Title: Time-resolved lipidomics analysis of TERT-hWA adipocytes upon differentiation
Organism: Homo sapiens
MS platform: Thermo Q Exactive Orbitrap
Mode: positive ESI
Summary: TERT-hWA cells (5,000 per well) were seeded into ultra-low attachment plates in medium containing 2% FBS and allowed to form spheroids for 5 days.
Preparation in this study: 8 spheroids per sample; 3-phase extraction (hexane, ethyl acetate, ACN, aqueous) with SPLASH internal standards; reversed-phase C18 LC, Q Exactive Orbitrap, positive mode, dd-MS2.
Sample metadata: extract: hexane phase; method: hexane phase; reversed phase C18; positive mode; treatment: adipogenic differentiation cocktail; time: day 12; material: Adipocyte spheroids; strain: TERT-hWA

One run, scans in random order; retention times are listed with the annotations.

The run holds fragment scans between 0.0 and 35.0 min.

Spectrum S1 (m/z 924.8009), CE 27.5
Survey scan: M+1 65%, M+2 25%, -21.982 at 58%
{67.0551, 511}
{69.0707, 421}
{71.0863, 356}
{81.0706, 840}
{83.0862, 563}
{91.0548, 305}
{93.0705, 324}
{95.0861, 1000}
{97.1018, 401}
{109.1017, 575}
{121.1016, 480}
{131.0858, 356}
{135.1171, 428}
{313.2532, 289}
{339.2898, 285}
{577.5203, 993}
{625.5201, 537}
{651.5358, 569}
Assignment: Level 3: TG 56:6 | C59H102O6 | [M+NH4]+. Eluted at 1203 s.
Fragment ions: 651.5358: C43H71O4+; 625.5201: C41H69O4+; 577.5203: C37H69O4+; 339.2898: C21H39O3+; 313.2532: C22H33O+; 135.1171: C10H15+; 131.0858: C10H11+; 121.1016: C9H13+; 109.1017: C8H13+; 97.1018: C7H13+; 95.0861: C7H11+; 93.0705: C7H9+; 91.0548: C7H7+; 83.0862: C6H11+; 81.0706: C6H9+; 71.0863: C5H11+; 69.0707: C5H9+; 67.0551: C5H7+

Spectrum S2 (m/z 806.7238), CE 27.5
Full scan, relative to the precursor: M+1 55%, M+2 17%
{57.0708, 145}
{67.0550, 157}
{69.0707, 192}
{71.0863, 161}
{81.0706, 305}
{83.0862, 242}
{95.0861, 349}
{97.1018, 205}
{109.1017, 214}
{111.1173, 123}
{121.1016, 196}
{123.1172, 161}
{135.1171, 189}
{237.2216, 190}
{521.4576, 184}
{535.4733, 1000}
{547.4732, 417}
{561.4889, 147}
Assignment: Level 3: TG 47:2 | C50H92O6 | [M+NH4]+. Eluted at 1123 s.
Fragment ions: 561.4889: C36H65O4+; 547.4732: C35H63O4+; 535.4733: C34H63O4+; 521.4576: C33H61O4+; 237.2216: C16H29O+; 135.1171: C10H15+; 123.1172: C9H15+; 121.1016: C9H13+; 111.1173: C8H15+; 109.1017: C8H13+; 97.1018: C7H13+; 95.0861: C7H11+; 83.0862: C6H11+; 81.0706: C6H9+; 71.0863: C5H11+; 69.0707: C5H9+; 67.0550: C5H7+; 57.0708: C4H9+

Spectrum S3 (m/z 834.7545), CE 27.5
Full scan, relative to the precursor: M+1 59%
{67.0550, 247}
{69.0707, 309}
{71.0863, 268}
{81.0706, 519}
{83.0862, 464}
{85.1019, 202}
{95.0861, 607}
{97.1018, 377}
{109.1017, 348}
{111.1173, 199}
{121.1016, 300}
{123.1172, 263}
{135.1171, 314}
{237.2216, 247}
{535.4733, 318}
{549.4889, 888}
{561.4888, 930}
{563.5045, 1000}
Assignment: Lipid: TG 49:2 (C52H96O6, [M+NH4]+). Eluted at 1195 s.
Fragment ions: 563.5045: C36H67O4+; 561.4888: C36H65O4+; 549.4889: C35H65O4+; 535.4733: C34H63O4+; 237.2216: C16H29O+; 135.1171: C10H15+; 123.1172: C9H15+; 121.1016: C9H13+; 111.1173: C8H15+; 109.1017: C8H13+; 97.1018: C7H13+; 95.0861: C7H11+; 85.1019: C6H13+; 83.0862: C6H11+; 81.0706: C6H9+; 71.0863: C5H11+; 69.0707: C5H9+; 67.0550: C5H7+

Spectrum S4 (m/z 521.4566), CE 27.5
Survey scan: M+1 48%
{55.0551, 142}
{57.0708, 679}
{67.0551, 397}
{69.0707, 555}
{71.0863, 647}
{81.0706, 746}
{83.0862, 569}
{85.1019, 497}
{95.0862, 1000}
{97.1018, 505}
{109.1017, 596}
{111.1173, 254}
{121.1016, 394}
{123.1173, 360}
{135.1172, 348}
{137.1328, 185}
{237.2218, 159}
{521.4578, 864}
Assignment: The ion is C33H61O4+. Class: Glycerolipids. Eluted at 1166 s.
Fragment ions: 521.4578: precursor; 237.2218: C16H29O+; 137.1328: C10H17+; 135.1172: C10H15+; 123.1173: C9H15+; 121.1016: C9H13+; 111.1173: C8H15+; 109.1017: C8H13+; 97.1018: C7H13+; 95.0862: C7H11+; 85.1019: C6H13+; 83.0862: C6H11+; 81.0706: C6H9+; 71.0863: C5H11+; 69.0707: C5H9+; 67.0551: C5H7+; 57.0708: C4H9+; 55.0551: C4H7+

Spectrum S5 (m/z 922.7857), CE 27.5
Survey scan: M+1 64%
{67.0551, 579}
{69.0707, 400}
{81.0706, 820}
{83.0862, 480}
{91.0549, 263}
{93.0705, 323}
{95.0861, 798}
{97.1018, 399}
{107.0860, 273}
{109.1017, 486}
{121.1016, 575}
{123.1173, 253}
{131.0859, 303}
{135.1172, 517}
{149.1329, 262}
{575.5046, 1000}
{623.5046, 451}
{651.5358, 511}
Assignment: triacylglycerol; TG 56:7; C59H100O6; [M+NH4]+. Sum composition; the individual chains are not resolved. Eluted at 1136 s.
Fragment ions: 651.5358: C43H71O4+; 623.5046: C41H67O4+; 575.5046: C37H67O4+; 149.1329: C11H17+; 135.1172: C10H15+; 131.0859: C10H11+; 123.1173: C9H15+; 121.1016: C9H13+; 109.1017: C8H13+; 107.0860: C8H11+; 97.1018: C7H13+; 95.0861: C7H11+; 93.0705: C7H9+; 91.0549: C7H7+; 83.0862: C6H11+; 81.0706: C6H9+; 69.0707: C5H9+; 67.0551: C5H7+

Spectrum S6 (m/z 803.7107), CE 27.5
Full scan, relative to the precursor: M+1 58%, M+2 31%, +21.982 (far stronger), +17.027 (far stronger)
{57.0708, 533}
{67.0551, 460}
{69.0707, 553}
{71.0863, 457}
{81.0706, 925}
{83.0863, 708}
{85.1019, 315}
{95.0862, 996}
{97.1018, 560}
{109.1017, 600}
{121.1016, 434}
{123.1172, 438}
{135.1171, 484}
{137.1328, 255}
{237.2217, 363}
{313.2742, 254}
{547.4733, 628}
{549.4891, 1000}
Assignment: C51H95O6+; most likely C51H94O6 as [M+H]+. No structure assigned. Class: Glycerolipids. Eluted at 1156 s.
Fragment ions: 549.4891: C35H65O4+; 547.4733: C35H63O4+; 313.2742: C19H37O3+; 237.2217: C16H29O+; 137.1328: C10H17+; 135.1171: C10H15+; 123.1172: C9H15+; 121.1016: C9H13+; 109.1017: C8H13+; 97.1018: C7H13+; 95.0862: C7H11+; 85.1019: C6H13+; 83.0863: C6H11+; 81.0706: C6H9+; 71.0863: C5H11+; 69.0707: C5H9+; 67.0551: C5H7+; 57.0708: C4H9+

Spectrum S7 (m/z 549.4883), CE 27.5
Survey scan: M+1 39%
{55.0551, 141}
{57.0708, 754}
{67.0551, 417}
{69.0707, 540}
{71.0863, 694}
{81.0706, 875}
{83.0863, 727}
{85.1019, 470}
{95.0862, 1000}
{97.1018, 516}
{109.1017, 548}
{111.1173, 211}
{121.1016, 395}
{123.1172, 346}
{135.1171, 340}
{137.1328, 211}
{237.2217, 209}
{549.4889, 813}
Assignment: The ion is C35H65O4+. Class: Glycerolipids. Eluted at 1155 s.
Fragment ions: 549.4889: precursor; 237.2217: C16H29O+; 137.1328: C10H17+; 135.1171: C10H15+; 123.1172: C9H15+; 121.1016: C9H13+; 111.1173: C8H15+; 109.1017: C8H13+; 97.1018: C7H13+; 95.0862: C7H11+; 85.1019: C6H13+; 83.0863: C6H11+; 81.0706: C6H9+; 71.0863: C5H11+; 69.0707: C5H9+; 67.0551: C5H7+; 57.0708: C4H9+; 55.0551: C4H7+

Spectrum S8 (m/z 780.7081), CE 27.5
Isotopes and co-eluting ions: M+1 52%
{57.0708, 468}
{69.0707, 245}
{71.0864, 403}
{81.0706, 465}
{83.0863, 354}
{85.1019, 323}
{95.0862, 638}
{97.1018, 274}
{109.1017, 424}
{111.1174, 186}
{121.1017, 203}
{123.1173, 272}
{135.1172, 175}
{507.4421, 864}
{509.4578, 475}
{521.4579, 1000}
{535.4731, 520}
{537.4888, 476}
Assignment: triacylglycerol; TG 45:1; C48H90O6; [M+NH4]+. Eluted at 1139 s.
Fragment ions: 537.4888: C34H65O4+; 535.4731: C34H63O4+; 521.4579: C33H61O4+; 509.4578: C32H61O4+; 507.4421: C32H59O4+; 135.1172: C10H15+; 123.1173: C9H15+; 121.1017: C9H13+; 111.1174: C8H15+; 109.1017: C8H13+; 97.1018: C7H13+; 95.0862: C7H11+; 85.1019: C6H13+; 83.0863: C6H11+; 81.0706: C6H9+; 71.0864: C5H11+; 69.0707: C5H9+; 57.0708: C4H9+

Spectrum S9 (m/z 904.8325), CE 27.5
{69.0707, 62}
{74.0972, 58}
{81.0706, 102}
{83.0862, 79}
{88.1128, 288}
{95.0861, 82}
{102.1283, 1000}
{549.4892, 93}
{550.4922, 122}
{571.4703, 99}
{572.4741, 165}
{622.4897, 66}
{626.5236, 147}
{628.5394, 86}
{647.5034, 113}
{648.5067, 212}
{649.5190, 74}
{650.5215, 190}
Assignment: The ion is C57H110NO6+. Eluted at 1188 s.
Fragment ions: 549.4892: C35H65O4+; 95.0861: C7H11+; 83.0862: C6H11+; 81.0706: C6H9+; 69.0707: C5H9+

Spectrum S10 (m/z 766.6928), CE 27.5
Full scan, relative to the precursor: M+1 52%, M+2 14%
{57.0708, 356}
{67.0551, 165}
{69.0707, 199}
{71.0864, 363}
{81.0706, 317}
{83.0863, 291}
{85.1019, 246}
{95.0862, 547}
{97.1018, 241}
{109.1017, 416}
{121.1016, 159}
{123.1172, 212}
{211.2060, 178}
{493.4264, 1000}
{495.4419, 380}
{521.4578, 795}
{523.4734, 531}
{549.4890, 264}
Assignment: [M+NH4]+ of TG 44:1, C47H88O6 (rule-based lipid annotation). Eluted at 1104 s.
Fragment ions: 549.4890: C35H65O4+; 523.4734: C33H63O4+; 521.4578: C33H61O4+; 495.4419: C31H59O4+; 493.4264: C31H57O4+; 211.2060: C14H27O+; 123.1172: C9H15+; 121.1016: C9H13+; 109.1017: C8H13+; 97.1018: C7H13+; 95.0862: C7H11+; 85.1019: C6H13+; 83.0863: C6H11+; 81.0706: C6H9+; 71.0864: C5H11+; 69.0707: C5H9+; 67.0551: C5H7+; 57.0708: C4H9+

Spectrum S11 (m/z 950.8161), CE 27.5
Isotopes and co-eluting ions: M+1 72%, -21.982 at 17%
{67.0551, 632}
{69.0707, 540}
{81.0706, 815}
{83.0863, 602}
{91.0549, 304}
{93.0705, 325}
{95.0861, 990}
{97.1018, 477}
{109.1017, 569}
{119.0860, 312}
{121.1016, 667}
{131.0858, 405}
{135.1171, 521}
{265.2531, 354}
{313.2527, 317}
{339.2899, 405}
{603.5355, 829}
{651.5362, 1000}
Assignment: [M+NH4]+ of TG 58:7, C61H104O6 (rule-based lipid annotation). Eluted at 1198 s.
Fragment ions: 651.5362: C43H71O4+; 603.5355: C39H71O4+; 339.2899: C21H39O3+; 313.2527: C22H33O+; 265.2531: C18H33O+; 135.1171: C10H15+; 131.0858: C10H11+; 121.1016: C9H13+; 119.0860: C9H11+; 109.1017: C8H13+; 97.1018: C7H13+; 95.0861: C7H11+; 93.0705: C7H9+; 91.0549: C7H7+; 83.0863: C6H11+; 81.0706: C6H9+; 69.0707: C5H9+; 67.0551: C5H7+

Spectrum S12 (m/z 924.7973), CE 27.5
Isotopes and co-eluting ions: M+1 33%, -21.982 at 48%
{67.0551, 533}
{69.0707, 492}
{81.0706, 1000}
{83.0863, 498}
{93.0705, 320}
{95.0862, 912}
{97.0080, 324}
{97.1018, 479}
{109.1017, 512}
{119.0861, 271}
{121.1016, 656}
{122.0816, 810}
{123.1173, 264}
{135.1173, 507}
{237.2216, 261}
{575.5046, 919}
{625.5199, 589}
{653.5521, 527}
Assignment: The ion is C59H106NO6+. Class: Glycerolipids. Eluted at 1172 s.
Fragment ions: 653.5521: C43H73O4+; 625.5199: C41H69O4+; 575.5046: C37H67O4+; 237.2216: C16H29O+; 135.1173: C10H15+; 123.1173: C9H15+; 121.1016: C9H13+; 119.0861: C9H11+; 109.1017: C8H13+; 97.1018: C7H13+; 95.0862: C7H11+; 93.0705: C7H9+; 83.0863: C6H11+; 81.0706: C6H9+; 69.0707: C5H9+; 67.0551: C5H7+

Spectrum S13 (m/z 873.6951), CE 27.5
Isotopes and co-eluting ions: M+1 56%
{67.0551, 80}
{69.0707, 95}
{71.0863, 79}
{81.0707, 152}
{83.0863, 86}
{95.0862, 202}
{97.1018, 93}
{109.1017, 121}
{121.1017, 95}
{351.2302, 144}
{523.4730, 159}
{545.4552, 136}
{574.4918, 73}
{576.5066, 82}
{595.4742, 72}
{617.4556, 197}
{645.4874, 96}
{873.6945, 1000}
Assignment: Tentative composition C55H94NaO6+. Eluted at 1129 s.
Fragment ions: 873.6945: precursor; 645.4874: C41H66NaO4+; 617.4556: C39H62NaO4+; 545.4552: C33H62NaO4+; 351.2302: C22H32NaO2+; 121.1017: C9H13+; 109.1017: C8H13+; 97.1018: C7H13+; 95.0862: C7H11+; 83.0863: C6H11+; 81.0707: C6H9+; 71.0863: C5H11+; 69.0707: C5H9+; 67.0551: C5H7+

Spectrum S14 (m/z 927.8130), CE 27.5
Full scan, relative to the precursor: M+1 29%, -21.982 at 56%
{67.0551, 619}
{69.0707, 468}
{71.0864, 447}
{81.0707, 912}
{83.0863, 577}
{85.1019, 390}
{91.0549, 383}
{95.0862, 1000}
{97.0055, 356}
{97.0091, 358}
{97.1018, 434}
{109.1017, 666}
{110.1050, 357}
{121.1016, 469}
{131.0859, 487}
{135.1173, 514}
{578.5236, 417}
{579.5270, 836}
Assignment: The ion is C58H107N2O6+. Another ion of the same compound would help confirm this. Eluted at 1205 s.
Fragment ions: 579.5270: C39H67N2O+; 135.1173: C10H15+; 131.0859: C10H11+; 121.1016: C9H13+; 109.1017: C8H13+; 97.1018: C7H13+; 95.0862: C7H11+; 91.0549: C7H7+; 85.1019: C6H13+; 83.0863: C6H11+; 81.0707: C6H9+; 71.0864: C5H11+; 69.0707: C5H9+; 67.0551: C5H7+

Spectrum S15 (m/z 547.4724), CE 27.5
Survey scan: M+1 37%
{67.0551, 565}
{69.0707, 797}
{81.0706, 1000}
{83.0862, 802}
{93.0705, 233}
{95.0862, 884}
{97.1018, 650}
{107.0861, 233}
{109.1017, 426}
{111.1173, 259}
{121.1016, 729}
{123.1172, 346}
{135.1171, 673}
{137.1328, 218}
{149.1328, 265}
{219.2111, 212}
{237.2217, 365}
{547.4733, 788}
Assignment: The ion is C35H63O4+. Class: Glycerolipids. Eluted at 1155 s.
Fragment ions: 547.4733: precursor; 237.2217: C16H29O+; 219.2111: C16H27+; 149.1328: C11H17+; 137.1328: C10H17+; 135.1171: C10H15+; 123.1172: C9H15+; 121.1016: C9H13+; 111.1173: C8H15+; 109.1017: C8H13+; 107.0861: C8H11+; 97.1018: C7H13+; 95.0862: C7H11+; 93.0705: C7H9+; 83.0862: C6H11+; 81.0706: C6H9+; 69.0707: C5H9+; 67.0551: C5H7+

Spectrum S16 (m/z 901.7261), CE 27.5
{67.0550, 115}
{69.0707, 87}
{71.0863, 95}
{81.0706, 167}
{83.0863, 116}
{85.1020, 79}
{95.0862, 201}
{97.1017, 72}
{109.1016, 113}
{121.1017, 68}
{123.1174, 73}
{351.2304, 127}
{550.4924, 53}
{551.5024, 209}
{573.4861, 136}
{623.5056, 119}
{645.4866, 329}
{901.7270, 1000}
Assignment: C57H98NaO6+; most likely C57H98O6 as [M+Na]+. No structure assigned. Class: Glycerolipids. Eluted at 1194 s.
Fragment ions: 901.7270: precursor; 645.4866: C41H66NaO4+; 573.4861: C35H66NaO4+; 551.5024: C33H68NaO4+; 351.2304: C22H32NaO2+; 123.1174: C9H15+; 121.1017: C9H13+; 109.1016: C8H13+; 97.1017: C7H13+; 95.0862: C7H11+; 85.1020: C6H13+; 83.0863: C6H11+; 81.0706: C6H9+; 71.0863: C5H11+; 69.0707: C5H9+; 67.0550: C5H7+

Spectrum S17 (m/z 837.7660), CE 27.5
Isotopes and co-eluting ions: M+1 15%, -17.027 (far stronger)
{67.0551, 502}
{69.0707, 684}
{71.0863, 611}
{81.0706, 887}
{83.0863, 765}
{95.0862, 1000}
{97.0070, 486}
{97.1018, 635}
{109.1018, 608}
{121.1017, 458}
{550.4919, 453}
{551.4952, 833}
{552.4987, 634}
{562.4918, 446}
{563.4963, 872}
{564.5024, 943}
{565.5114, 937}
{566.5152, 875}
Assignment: The ion is C51H101N2O6+. Another ion of the same compound would help confirm this. Eluted at 1187 s.
Fragment ions: 566.5152: C35H68NO4+; 564.5024: C35H66NO4+; 121.1017: C9H13+; 109.1018: C8H13+; 97.1018: C7H13+; 95.0862: C7H11+; 83.0863: C6H11+; 81.0706: C6H9+; 71.0863: C5H11+; 69.0707: C5H9+; 67.0551: C5H7+

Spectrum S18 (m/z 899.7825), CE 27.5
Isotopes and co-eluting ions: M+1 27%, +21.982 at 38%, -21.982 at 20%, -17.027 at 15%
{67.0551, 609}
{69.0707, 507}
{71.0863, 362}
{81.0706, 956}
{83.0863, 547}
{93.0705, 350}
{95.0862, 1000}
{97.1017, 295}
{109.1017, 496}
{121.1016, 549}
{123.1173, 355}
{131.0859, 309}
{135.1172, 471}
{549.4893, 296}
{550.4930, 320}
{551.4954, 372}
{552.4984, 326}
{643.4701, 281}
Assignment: The ion is C56H103N2O6+. Another ion of the same compound would help confirm this. Eluted at 1140 s.
Fragment ions: 551.4954: C37H63N2O+; 549.4893: C35H65O4+; 135.1172: C10H15+; 131.0859: C10H11+; 123.1173: C9H15+; 121.1016: C9H13+; 109.1017: C8H13+; 97.1017: C7H13+; 95.0862: C7H11+; 93.0705: C7H9+; 83.0863: C6H11+; 81.0706: C6H9+; 71.0863: C5H11+; 69.0707: C5H9+; 67.0551: C5H7+

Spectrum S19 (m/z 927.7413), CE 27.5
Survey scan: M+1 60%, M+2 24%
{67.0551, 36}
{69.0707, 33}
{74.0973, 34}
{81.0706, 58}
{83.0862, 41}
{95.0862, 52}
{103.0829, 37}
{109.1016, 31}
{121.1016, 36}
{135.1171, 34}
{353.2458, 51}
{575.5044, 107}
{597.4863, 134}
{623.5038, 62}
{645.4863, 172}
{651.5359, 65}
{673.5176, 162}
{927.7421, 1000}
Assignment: C59H100NaO6+; most likely C59H100O6 as [M+Na]+. No structure assigned. Class: Glycerolipids. Eluted at 1131 s.
Fragment ions: 927.7421: precursor; 673.5176: C43H70NaO4+; 645.4863: C41H66NaO4+; 597.4863: C37H66NaO4+; 353.2458: C22H34NaO2+; 135.1171: C10H15+; 121.1016: C9H13+; 109.1016: C8H13+; 95.0862: C7H11+; 83.0862: C6H11+; 81.0706: C6H9+; 69.0707: C5H9+; 67.0551: C5H7+

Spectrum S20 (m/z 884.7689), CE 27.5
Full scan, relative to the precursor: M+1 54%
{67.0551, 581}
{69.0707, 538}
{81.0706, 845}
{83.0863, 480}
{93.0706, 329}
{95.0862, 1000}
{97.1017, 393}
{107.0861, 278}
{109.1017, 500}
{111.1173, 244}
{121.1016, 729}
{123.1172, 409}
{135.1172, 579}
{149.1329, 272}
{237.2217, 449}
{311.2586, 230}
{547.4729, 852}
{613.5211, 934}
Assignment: [M+NH4]+ of TG 53:5, C56H98O6 (rule-based lipid annotation). Eluted at 1143 s.
Fragment ions: 613.5211: C40H69O4+; 547.4729: C35H63O4+; 311.2586: C19H35O3+; 237.2217: C16H29O+; 149.1329: C11H17+; 135.1172: C10H15+; 123.1172: C9H15+; 121.1016: C9H13+; 111.1173: C8H15+; 109.1017: C8H13+; 107.0861: C8H11+; 97.1017: C7H13+; 95.0862: C7H11+; 93.0706: C7H9+; 83.0863: C6H11+; 81.0706: C6H9+; 69.0707: C5H9+; 67.0551: C5H7+

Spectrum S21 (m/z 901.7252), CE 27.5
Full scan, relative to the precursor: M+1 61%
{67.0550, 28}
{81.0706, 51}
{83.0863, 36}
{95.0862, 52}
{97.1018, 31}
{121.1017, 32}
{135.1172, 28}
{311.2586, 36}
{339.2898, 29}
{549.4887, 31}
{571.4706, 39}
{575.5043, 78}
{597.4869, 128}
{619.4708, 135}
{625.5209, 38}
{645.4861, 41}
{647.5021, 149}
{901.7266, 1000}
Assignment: C57H98NaO6+; most likely C57H98O6 as [M+Na]+. No structure assigned. Class: Glycerolipids. Eluted at 1137 s.
Fragment ions: 901.7266: precursor; 647.5021: C41H68NaO4+; 645.4861: C41H66NaO4+; 619.4708: C39H64NaO4+; 597.4869: C37H66NaO4+; 571.4706: C35H64NaO4+; 311.2586: C19H35O3+; 135.1172: C10H15+; 121.1017: C9H13+; 97.1018: C7H13+; 95.0862: C7H11+; 83.0863: C6H11+; 81.0706: C6H9+; 67.0550: C5H7+

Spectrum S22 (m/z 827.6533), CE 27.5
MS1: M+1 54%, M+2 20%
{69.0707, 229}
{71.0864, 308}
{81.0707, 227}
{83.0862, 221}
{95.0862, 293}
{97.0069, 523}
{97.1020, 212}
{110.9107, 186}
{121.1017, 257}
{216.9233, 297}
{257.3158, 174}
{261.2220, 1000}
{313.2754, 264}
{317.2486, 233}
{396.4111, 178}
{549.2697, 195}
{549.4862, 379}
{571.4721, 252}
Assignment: Tentative composition C50H92KO6+. Eluted at 1124 s.
Fragment ions: 317.2486: C21H33O2+; 313.2754: C19H37O3+; 261.2220: C18H29O+; 121.1017: C9H13+; 97.1020: C7H13+; 95.0862: C7H11+; 83.0862: C6H11+; 81.0707: C6H9+; 71.0864: C5H11+; 69.0707: C5H9+

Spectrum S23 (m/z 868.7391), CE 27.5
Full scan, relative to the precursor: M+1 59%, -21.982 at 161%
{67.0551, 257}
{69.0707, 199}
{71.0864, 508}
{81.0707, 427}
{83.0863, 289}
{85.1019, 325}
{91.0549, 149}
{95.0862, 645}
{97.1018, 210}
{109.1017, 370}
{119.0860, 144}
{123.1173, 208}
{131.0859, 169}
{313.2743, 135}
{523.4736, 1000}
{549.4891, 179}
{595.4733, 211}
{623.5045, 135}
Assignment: C55H98NO6+; most likely C55H94O6 as [M+NH4]+. No structure assigned. Class: Glycerolipids. Eluted at 1126 s.
Fragment ions: 623.5045: C41H67O4+; 595.4733: C39H63O4+; 549.4891: C35H65O4+; 523.4736: C33H63O4+; 313.2743: C19H37O3+; 131.0859: C10H11+; 123.1173: C9H15+; 119.0860: C9H11+; 109.1017: C8H13+; 97.1018: C7H13+; 95.0862: C7H11+; 91.0549: C7H7+; 85.1019: C6H13+; 83.0863: C6H11+; 81.0707: C6H9+; 71.0864: C5H11+; 69.0707: C5H9+; 67.0551: C5H7+

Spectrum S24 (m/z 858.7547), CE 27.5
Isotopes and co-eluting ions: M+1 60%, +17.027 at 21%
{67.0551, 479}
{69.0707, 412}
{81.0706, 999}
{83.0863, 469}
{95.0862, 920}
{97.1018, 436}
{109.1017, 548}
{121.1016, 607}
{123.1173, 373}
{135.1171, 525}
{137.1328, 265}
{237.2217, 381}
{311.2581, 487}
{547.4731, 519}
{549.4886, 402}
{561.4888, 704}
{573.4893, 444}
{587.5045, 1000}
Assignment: triacylglycerol; TG 51:4; C54H96O6; [M+NH4]+. Eluted at 1137 s.
Fragment ions: 587.5045: C38H67O4+; 573.4893: C37H65O4+; 561.4888: C36H65O4+; 549.4886: C35H65O4+; 547.4731: C35H63O4+; 237.2217: C16H29O+; 137.1328: C10H17+; 135.1171: C10H15+; 123.1173: C9H15+; 121.1016: C9H13+; 109.1017: C8H13+; 97.1018: C7H13+; 95.0862: C7H11+; 83.0863: C6H11+; 81.0706: C6H9+; 69.0707: C5H9+; 67.0551: C5H7+

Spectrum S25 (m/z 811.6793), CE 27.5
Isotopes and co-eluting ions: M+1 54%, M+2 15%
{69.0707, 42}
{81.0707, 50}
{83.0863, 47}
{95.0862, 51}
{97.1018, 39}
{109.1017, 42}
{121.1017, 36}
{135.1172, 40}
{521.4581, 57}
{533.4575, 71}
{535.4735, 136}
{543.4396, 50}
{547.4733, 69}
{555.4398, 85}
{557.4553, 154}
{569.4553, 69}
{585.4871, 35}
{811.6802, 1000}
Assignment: C50H92NaO6+; most likely C50H92O6 as [M+Na]+. No structure assigned. Class: Glycerolipids. Eluted at 1131 s.
Fragment ions: 811.6802: precursor; 585.4871: C36H66NaO4+; 569.4553: C35H62NaO4+; 557.4553: C34H62NaO4+; 555.4398: C34H60NaO4+; 543.4396: C33H60NaO4+; 135.1172: C10H15+; 121.1017: C9H13+; 109.1017: C8H13+; 97.1018: C7H13+; 95.0862: C7H11+; 83.0863: C6H11+; 81.0707: C6H9+; 69.0707: C5H9+

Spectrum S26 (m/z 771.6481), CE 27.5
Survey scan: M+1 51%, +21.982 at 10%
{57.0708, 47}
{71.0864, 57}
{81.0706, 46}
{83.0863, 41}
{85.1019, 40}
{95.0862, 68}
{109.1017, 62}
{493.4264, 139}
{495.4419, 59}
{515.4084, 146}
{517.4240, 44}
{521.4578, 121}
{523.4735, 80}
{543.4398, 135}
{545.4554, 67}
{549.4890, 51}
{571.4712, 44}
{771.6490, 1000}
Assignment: C47H88NaO6+; most likely C47H88O6 as [M+Na]+. No structure assigned. Class: Glycerolipids. Eluted at 1104 s.
Fragment ions: 771.6490: precursor; 571.4712: C35H64NaO4+; 545.4554: C33H62NaO4+; 543.4398: C33H60NaO4+; 517.4240: C31H58NaO4+; 515.4084: C31H56NaO4+; 109.1017: C8H13+; 95.0862: C7H11+; 85.1019: C6H13+; 83.0863: C6H11+; 81.0706: C6H9+; 71.0864: C5H11+; 57.0708: C4H9+
